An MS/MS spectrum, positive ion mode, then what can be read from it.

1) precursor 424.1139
{(59.9482 2)  (206.0842 5)  (247.0873 3)  (258.0919 2)  (263.0815 100) [C16H11N2O2+]  (281.0920 38) [C16H13N2O3+]  (309.0868 51) [C17H13N2O4+]  (322.0865 2)  (346.9937 2)  (406.1035 2)  (407.3788 2)  (424.1116 8) [C21H18N3O7+ (precursor)]}
-> C21H18N3O7+; most likely C21H17N3O7 as [M+H]+. No structure assigned. Confidence 0.84. Elutes at 3.8 min.
Chance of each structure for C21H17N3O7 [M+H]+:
0.17 O=C(O)CC(NC(=O)c1cc2c([nH]c3ccccc32)c(-c2ccc(CO)o2)n1)C(=O)O (in silico)
0.83 none of these

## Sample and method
The study covers: Botrytis cinerea, Bacillus subtilis
MS platform: Q Exactive HF
Study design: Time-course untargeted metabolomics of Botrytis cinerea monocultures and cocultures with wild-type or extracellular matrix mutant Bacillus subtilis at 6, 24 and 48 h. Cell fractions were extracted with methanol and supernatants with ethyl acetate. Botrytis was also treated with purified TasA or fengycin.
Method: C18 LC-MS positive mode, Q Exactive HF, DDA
Data set: Botrytis-Bacillus - Interaction
Repository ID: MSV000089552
